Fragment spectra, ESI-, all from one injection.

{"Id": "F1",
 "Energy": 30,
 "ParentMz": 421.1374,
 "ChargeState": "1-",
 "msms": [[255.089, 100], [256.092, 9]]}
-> Composition C18H21N4O8-; not identified further. Class: Pteridines and derivatives. Observed at 7.6 min.

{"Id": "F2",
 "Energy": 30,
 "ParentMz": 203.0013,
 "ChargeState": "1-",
 "msms": [[123.044, 100, "C7H7O2-"], [203.002, 82, "C7H7O5S- (precursor)"], [79.956, 20], [80.963, 6, "HO3S-"], [116.927, 6], [124.048, 4]]}
-> Ion C7H7O5S-, likely [M-H]- of C7H8O5S; structure open. Class: Organic sulfuric acids and derivatives. Observed at 7.6 min.

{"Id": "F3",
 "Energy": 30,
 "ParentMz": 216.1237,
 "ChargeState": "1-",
 "msms": [[74.023, 100, "C2H4NO2-"], [116.034, 60, "C4H6NO3-"], [177.903, 16], [72.044, 7, "C3H6NO-"]]}
-> Ion C10H18NO4-, likely [M-H]- of C10H19NO4; structure open. Class: Carboxylic acids and derivatives. Observed at 7.7 min.
Structure candidates for C10H19NO4 [M-H]-, most likely first: 0.15 2-(3-hydroxyoctanoylamino)acetic acid, CCCCCC(O)CC(=O)NCC(=O)O (in silico); 0.85 not listed

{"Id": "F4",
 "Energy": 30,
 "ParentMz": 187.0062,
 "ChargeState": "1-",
 "msms": [[187.006, 100, "C7H7O4S- (precursor)"], [107.049, 69, "C7H7O-"], [125.096, 63], [79.956, 22], [99.924, 13], [80.963, 5, "HO3S-"], [59.012, 5, "C2H3O2-"], [108.052, 3], [116.927, 3]]}
-> Ion C7H7O4S-, likely [M-H]- of C7H8O4S; structure open. Class: Organic sulfuric acids and derivatives. Observed at 7.9 min.
Structure candidates for C7H8O4S [M-H]-, most likely first: 0.10 o-cresol sulfate, Cc1ccccc1OS(=O)(=O)O; 0.09 p-Cresol sulfate, Cc1ccc(OS(=O)(=O)O)cc1; 0.04 (3-methylphenyl) hydrogen sulfate, Cc1cccc(OS(=O)(=O)O)c1; 0.77 not listed

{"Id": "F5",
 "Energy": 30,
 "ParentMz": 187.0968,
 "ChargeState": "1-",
 "msms": [[107.049, 100, "C7H7O-"], [125.096, 40, "C8H13O-"], [79.956, 35], [187.097, 31, "C9H15O4- (precursor)"], [80.964, 11], [108.052, 6]]}
-> Ion C9H15O4-, likely [M-H]- of C9H16O4; structure open. Observed at 7.9 min.
Structure candidates for C9H16O4 [M-H]-, most likely first: 0.09 3,4-dimethylheptanedioic acid, CC(CCC(=O)O)C(C)CC(=O)O; 0.05 Azelaic acid, O=C(O)CCCCCCCC(=O)O; 0.86 not listed

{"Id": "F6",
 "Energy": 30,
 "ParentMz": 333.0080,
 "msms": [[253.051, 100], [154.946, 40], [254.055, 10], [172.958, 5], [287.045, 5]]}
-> Unknown. Observed at 8.5 min.

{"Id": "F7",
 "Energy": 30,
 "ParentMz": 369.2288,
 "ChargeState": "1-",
 "msms": [[369.229, 100], [207.102, 42, "C12H15O3-"], [163.112, 32, "C11H15O-"], [245.192, 24], [83.048, 16, "C5H7O-"], [351.217, 14, "C20H31O5-"], [205.160, 13, "C14H21O-"], [289.181, 13], [333.207, 13, "C20H29O4-"], [307.192, 12], [143.070, 6, "C7H11O3- from *CC(=O)CCCCC(=O)O"], [233.119, 6], [61.986, 6], [315.197, 6], [263.202, 6], [145.049, 5], [105.069, 5, "C8H9-"], [137.097, 4, "C9H13O-"], [240.083, 3], [303.320, 3], [298.096, 3]]}
-> C20H34O6, seen as [M-H]-. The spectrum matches 6-keto-PGF1a, O=C(CCCCC(=O)O)CC1C(O)CC(O)C1C=CC(O)CCCCC (MSI level 2). Belongs to Fatty Acyls. Observed at 8.6 min.

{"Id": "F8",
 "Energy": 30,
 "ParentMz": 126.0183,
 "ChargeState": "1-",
 "msms": [[126.018, 100, "C5H4NO3- (precursor)"], [98.023, 35, "C4H4NO2-"], [53.001, 21, "C3HO-"], [55.028, 11], [83.049, 9], [81.033, 8], [56.979, 6], [55.017, 6, "C3H3O-"], [115.918, 5], [65.997, 4, "C3NO-"], [57.033, 4]]}
-> Composition C5H4NO3-; not identified further. Observed at 8.9 min.

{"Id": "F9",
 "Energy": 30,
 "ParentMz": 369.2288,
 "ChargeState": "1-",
 "msms": [[369.229, 100, "C20H33O6- (precursor)"], [207.102, 52, "C12H15O3-"], [163.112, 47, "C11H15O-"], [245.191, 46, "C17H25O-"], [83.049, 24, "C5H7O-"], [289.182, 23], [333.208, 19], [315.197, 19], [351.218, 17, "C20H31O5-"], [205.160, 14, "C14H21O-"], [307.192, 14], [325.203, 10], [143.070, 10, "C7H11O3- from *CC(=O)CCCCC(=O)O"], [233.118, 8], [187.148, 8, "C14H19-"], [263.202, 7], [137.096, 7, "C9H13O-"], [145.050, 7], [61.987, 7], [271.208, 6], [113.095, 5, "C7H13O-"], [105.069, 5, "C8H9-"]]}
-> [M-H]- of 6-keto-PGF1a (C20H34O6); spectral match. C1C(O)C(C=CC(O)CCCCC)C(CC(=O)CCCCC(=O)O)C1O. Compound class: Fatty Acyls. Observed at 9.0 min.

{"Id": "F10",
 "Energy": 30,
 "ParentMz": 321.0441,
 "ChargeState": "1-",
 "msms": [[321.044, 100, "C15H13O6S- (precursor)"], [241.087, 83, "C15H13O3-"], [121.028, 26, "C7H5O2-"], [79.956, 12], [119.049, 8, "C8H7O-"], [242.090, 7], [135.043, 4, "C8H7O2-"]]}
-> Ion C15H13O6S-, likely [M-H]- of C15H14O6S; structure open. Observed at 9.1 min.
Structure candidates for C15H14O6S [M-H]-, most likely first: 0.44 O=S(=O)(O)Oc1ccc(C2COc3cc(O)ccc3C2)cc1; 0.03 O=S(=O)(O)Oc1ccc2c(c1)OCC(c1ccc(O)cc1)C2 (in silico); 0.53 not listed

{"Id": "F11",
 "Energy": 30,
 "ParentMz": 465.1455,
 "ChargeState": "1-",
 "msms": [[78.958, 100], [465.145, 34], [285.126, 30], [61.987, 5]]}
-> No confident match or formula. Observed at 9.2 min.

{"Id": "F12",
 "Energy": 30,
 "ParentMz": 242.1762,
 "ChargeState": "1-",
 "msms": [[242.176, 100, "C13H24NO3- (precursor)"], [225.149, 33, "C13H21O3-"], [181.159, 19, "C12H21O-"], [110.023, 18, "C5H4NO2-"], [174.955, 11], [146.960, 7], [198.149, 4, "C11H20NO2-"], [109.039, 4], [200.056, 3], [198.185, 3, "C12H24NO-"], [61.987, 2], [224.166, 2], [219.170, 2], [170.968, 2], [59.012, 2, "C2H3O2-"], [98.860, 2]]}
-> Ion C13H24NO3-, likely [M-H]- of C13H25NO3; structure open. Class: Fatty Acyls. Observed at 9.4 min.
Structure candidates for C13H25NO3 [M-H]-, most likely first: 0.19 13-amino-13-oxotridecanoic acid, NC(=O)CCCCCCCCCCCC(=O)O (in silico); 0.81 not listed

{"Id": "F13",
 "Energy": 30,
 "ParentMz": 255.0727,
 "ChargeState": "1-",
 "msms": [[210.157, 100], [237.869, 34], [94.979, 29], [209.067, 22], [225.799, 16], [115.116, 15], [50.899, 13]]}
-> Unknown. Observed at 9.7 min.

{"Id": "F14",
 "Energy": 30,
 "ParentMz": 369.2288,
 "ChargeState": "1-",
 "msms": [[169.086, 100, "C9H13O3-"], [195.102, 60, "C11H15O3-"], [61.987, 14], [369.229, 7, "C20H33O6- (precursor)"], [289.181, 7, "C18H25O3-"], [151.112, 7, "C10H15O-"], [177.092, 6], [179.157, 4]]}
-> [M-H]-, C20H34O6, CCCCCC(O)C=CC1OC(O)CC(O)C1CC=CCCCC(=O)O, TXB2 [level 2]. (Lipids and lipid-like molecules / Fatty Acyls). Observed at 9.8 min.

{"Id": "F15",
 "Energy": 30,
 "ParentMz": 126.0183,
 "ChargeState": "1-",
 "msms": [[126.018, 100, "C5H4NO3- (precursor)"], [98.023, 35, "C4H4NO2-"], [53.002, 18, "C3HO-"], [55.028, 11], [81.033, 8], [56.979, 8], [83.048, 7], [72.007, 6, "C2H2NO2-"], [82.029, 5, "C4H4NO-"], [98.029, 4], [65.997, 4, "C3NO-"]]}
-> Composition C5H4NO3-; not identified further. Observed at 10.1 min.

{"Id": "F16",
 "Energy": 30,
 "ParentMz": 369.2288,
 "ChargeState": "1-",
 "msms": [[169.086, 100, "C9H13O3-"], [195.102, 48, "C11H15O3-"], [369.229, 40, "C20H33O6- (precursor)"], [127.075, 9], [125.096, 8, "C8H13O- from *C=CC(O)CCCCC"], [59.012, 7], [183.102, 6], [177.091, 6, "C11H13O2-"], [289.181, 6], [151.111, 5, "C10H15O-"], [170.090, 5], [165.091, 5], [167.106, 5, "C10H15O2-"]]}
-> Putatively TXB2 (C20H34O6, [M-H]-): CCCCCC(O)C=CC1OC(O)CC(O)C1CC=CCCCC(=O)O. (Lipids and lipid-like molecules / Fatty Acyls). Observed at 10.2 min.

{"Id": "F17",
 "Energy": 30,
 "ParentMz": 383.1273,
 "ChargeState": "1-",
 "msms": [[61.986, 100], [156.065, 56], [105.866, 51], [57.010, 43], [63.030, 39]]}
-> Unassigned. Observed at 10.3 min.

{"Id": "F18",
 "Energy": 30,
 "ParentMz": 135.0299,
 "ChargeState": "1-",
 "msms": [[135.030, 100, "C5H3N4O- (precursor)"], [92.024, 41, "C4H2N3-"], [99.924, 5]]}
-> Composition C5H3N4O-; not identified further. Observed at 10.5 min.

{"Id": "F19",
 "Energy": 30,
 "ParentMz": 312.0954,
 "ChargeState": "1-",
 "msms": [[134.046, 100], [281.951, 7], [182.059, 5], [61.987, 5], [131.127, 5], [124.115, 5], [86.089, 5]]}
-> No confident match or formula. Observed at 10.6 min.

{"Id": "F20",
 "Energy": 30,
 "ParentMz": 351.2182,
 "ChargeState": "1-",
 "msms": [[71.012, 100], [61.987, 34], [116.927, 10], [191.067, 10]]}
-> Not annotated. Observed at 11.2 min.

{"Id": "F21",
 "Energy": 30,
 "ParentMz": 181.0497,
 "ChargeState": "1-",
 "msms": [[89.023, 100, "C3H5O3-"], [101.023, 79, "C4H5O3-"], [71.012, 55, "C3H3O2-"], [59.012, 44, "C2H3O2-"], [73.028, 29, "C3H5O2-"], [181.050, 28, "C9H9O4- (precursor)"], [166.026, 25], [119.034, 25], [163.060, 18], [113.023, 13, "C5H5O3-"], [85.028, 11, "C4H5O2-"], [115.038, 9, "C5H7O3-"], [97.028, 7, "C5H5O2-"], [149.044, 6], [138.055, 6], [131.033, 6, "C5H7O4-"], [112.984, 6]]}
-> Composition C9H9O4-; not identified further. Observed at 11.3 min.

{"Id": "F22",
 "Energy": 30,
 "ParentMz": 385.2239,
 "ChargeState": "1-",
 "msms": [[75.007, 100, "C2H3O3-"], [85.028, 73, "C4H5O2-"], [113.023, 45, "C5H5O3-"], [385.224, 44], [115.919, 7], [95.012, 6, "C5H3O2-"], [71.012, 6, "C3H3O2-"], [216.857, 6], [57.033, 5, "C3H5O-"], [61.987, 4]]}
-> Ion C20H33O7-, likely [M-H]- of C20H34O7; structure open. Observed at 11.6 min.

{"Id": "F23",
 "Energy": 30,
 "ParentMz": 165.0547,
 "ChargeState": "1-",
 "msms": [[147.044, 100, "C9H7O2-"], [75.007, 49, "C2H3O3-"], [165.054, 43, "C9H9O3- (precursor)"], [72.008, 29], [121.028, 24, "C7H5O2-"], [148.047, 23], [147.029, 15], [137.023, 14, "C7H5O3-"], [129.018, 10], [121.064, 8, "C8H9O-"], [89.023, 7, "C3H5O3-"], [59.012, 6, "C2H3O2-"], [66.033, 6], [136.015, 6], [93.033, 5, "C6H5O-"], [119.049, 5, "C8H7O-"], [120.044, 5]]}
-> Composition C9H9O3-; not identified further. Observed at 11.6 min.

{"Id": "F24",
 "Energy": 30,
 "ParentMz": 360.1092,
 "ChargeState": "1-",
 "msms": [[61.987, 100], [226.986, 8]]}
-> Not annotated. Observed at 11.8 min.

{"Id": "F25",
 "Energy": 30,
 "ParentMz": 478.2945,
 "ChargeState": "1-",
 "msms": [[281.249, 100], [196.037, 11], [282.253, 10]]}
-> Fragments are those of a lysophosphatidylethanolamine. Mass fits LPE 18:1, C23H46NO7P, as [M-H]-. Observed at 11.9 min.

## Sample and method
Sample origin: Mus musculus
Mass spectrometer: Thermo Q Exactive Orbitrap
Treatment: unilateral ischemia-reperfusion (UIR)
Material: kidney
Strain: C57BL/6
Method: negative mode
Time: day 21 after surgery
Sample: surgery: UIR
Data set: The metabolomic resetting effect of FG4592 in AKI to CKD transition-day 21
Accession: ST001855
